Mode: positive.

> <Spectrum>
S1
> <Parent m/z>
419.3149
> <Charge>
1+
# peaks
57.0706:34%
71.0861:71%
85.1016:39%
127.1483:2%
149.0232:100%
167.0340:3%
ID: The ion is best explained as C26H43O4+. Elutes at 9.6 min.

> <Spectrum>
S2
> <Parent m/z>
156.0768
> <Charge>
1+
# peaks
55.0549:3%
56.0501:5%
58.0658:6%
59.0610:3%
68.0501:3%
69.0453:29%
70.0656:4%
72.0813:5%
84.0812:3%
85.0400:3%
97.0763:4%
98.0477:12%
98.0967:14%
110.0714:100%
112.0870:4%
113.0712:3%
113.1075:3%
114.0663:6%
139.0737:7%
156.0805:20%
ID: C6H10N3O2+; most likely C6H9N3O2 as [M+H]+. No structure assigned. Confidence 0.86. Elutes at 9.6 min.
Structure candidates for C6H9N3O2 [M+H]+, most likely first: histidine, NC(Cc1c[nH]cn1)C(=O)O, p=0.13; 3-(1-Pyrazolyl)-alanine, NC(Cn1cccn1)C(=O)O, p=0.07; 2-(pyrazol-1-ylamino)propanoic acid, CC(Nn1cccn1)C(=O)O, p=0.07; none of these, p=0.73

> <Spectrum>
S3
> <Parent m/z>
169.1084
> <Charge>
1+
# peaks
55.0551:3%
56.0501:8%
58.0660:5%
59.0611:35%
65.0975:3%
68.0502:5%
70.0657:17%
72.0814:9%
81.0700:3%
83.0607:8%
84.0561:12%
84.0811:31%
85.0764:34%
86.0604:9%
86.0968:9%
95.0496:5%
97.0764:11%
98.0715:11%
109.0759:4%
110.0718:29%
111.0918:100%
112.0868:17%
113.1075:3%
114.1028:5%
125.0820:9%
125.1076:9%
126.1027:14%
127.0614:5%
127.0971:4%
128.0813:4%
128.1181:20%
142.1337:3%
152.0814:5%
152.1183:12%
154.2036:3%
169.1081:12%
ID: Ion formula C7H13N4O+; adduct and structure open. Confidence 0.98. Elutes at 9.6 min.

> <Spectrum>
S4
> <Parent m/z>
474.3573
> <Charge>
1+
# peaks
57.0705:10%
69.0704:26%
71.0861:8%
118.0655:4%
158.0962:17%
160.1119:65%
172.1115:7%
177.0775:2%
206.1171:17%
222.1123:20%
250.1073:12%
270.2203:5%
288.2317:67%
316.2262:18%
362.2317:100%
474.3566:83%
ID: Ion formula C29H48NO4+; adduct and structure open. Confidence 0.97. Elutes at 9.6 min.

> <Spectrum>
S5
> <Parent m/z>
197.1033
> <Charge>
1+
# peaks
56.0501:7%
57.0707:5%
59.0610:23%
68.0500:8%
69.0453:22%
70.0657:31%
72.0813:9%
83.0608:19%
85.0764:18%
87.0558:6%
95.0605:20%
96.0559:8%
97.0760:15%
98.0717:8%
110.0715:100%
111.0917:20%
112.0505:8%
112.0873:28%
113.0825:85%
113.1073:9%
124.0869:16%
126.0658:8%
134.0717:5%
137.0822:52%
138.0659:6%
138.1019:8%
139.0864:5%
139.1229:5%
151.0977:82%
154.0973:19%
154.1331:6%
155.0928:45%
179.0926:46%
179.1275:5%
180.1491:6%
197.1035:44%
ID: Ion formula probably C8H13N4O2+. Confidence 0.77. Elutes at 9.7 min.

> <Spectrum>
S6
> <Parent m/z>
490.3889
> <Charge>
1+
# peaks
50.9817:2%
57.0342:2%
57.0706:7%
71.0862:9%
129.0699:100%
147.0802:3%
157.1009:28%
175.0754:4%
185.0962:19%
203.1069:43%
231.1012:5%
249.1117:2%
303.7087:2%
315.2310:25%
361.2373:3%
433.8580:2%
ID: Ion formula probably C30H52NO4+. Confidence 0.86. Elutes at 9.8 min.

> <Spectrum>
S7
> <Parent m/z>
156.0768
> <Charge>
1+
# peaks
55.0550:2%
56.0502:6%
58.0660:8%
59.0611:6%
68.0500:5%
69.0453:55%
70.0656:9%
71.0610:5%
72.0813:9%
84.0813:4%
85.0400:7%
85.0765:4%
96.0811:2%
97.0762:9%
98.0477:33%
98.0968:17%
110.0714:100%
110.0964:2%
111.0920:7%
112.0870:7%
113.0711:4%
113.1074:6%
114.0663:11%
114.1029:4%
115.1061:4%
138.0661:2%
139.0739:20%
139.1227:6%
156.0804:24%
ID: C6H10N3O2+; most likely C6H9N3O2 as [M+H]+. No structure assigned. Confidence 0.85. Elutes at 10.0 min.
Structure candidates for C6H9N3O2 [M+H]+, most likely first: histidine, NC(Cc1c[nH]cn1)C(=O)O, p=0.13; 3-(1-Pyrazolyl)-alanine, NC(Cn1cccn1)C(=O)O, p=0.07; 2-(pyrazol-1-ylamino)propanoic acid, CC(Nn1cccn1)C(=O)O, p=0.07; none of these, p=0.73

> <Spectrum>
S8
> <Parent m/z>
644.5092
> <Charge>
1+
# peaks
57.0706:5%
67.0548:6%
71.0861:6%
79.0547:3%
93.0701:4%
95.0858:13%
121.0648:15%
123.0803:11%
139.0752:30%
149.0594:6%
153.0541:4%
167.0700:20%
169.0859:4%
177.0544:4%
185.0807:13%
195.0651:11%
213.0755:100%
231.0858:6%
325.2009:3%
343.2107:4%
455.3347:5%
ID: C36H70NO8+; most likely C36H66O8 as [M+NH4]+. No structure assigned. Confidence 0.96. Elutes at 10.1 min.

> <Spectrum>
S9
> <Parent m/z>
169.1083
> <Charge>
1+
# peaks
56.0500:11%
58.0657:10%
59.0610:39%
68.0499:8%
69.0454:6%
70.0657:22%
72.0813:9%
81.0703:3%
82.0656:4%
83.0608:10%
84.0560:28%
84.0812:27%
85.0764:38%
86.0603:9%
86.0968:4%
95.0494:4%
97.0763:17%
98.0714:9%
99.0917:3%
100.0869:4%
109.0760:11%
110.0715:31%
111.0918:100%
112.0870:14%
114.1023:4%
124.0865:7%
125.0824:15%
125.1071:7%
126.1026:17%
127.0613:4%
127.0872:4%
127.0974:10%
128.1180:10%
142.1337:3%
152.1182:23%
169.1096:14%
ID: Ion formula C7H13N4O+; adduct and structure open. Confidence 0.98. Elutes at 10.3 min.

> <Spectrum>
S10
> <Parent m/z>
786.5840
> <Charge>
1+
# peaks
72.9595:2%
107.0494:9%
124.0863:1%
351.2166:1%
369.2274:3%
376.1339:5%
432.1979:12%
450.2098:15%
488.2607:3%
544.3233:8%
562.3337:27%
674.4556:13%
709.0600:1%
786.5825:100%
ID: No confident match or formula. Elutes at 10.7 min.

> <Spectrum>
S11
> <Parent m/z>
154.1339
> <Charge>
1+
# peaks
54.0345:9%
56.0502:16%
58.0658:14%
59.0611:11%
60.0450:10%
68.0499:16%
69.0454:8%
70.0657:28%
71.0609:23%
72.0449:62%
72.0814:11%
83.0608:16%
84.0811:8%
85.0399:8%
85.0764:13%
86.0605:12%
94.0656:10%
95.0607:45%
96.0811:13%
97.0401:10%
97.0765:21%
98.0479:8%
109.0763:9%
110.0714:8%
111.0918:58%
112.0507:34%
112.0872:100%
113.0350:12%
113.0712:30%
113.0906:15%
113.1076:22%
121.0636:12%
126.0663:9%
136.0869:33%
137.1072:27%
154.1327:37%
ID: Ion formula C8H16N3+; adduct and structure open. Confidence 0.99. Elutes at 11.1 min.

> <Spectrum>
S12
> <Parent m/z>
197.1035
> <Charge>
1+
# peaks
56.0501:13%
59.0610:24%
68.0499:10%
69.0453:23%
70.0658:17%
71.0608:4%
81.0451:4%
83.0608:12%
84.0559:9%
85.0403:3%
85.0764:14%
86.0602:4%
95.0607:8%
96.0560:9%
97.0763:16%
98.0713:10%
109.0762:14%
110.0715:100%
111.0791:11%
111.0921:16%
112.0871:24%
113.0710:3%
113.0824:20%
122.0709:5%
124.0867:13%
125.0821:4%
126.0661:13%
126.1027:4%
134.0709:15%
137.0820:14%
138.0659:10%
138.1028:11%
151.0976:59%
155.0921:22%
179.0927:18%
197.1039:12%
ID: Ion formula C8H13N4O2+; adduct and structure open. Confidence 0.96. Elutes at 11.4 min.

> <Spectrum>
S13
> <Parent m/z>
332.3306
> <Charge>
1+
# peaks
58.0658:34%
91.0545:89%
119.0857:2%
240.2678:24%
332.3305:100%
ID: [M]+ of C23H42N: Benzyl-dimethyl-tetradecylammonium, CCCCCCCCCCCCCC[N+](C)(C)Cc1ccccc1, or an isomer much like it. Confidence 0.96. Elutes at 12.1 min.
Structure candidates for C23H42N [M]+, most likely first: Benzyl-dimethyl-tetradecylammonium, CCCCCCCCCCCCCC[N+](C)(C)Cc1ccccc1, p=0.48; none of these, p=0.52

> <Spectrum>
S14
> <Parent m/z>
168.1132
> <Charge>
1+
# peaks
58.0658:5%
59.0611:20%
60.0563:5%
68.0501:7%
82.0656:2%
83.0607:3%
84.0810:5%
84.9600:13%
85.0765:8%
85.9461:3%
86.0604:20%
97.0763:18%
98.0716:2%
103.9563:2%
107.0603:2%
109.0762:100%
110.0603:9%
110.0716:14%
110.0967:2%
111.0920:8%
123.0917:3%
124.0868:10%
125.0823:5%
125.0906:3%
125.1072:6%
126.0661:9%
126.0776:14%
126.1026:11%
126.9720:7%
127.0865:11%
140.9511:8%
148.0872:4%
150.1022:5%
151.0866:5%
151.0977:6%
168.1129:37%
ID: Ion formula C8H14N3O+; adduct and structure open. Confidence 0.98. Elutes at 12.1 min.

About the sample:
Acquired on: Q Exactive Plus
Study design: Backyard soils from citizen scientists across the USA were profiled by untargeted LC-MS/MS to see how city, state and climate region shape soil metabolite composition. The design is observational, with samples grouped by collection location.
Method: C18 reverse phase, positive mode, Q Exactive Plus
Run type: blank
Study: Universtiy of Oklahoma USA soils 2019
MassIVE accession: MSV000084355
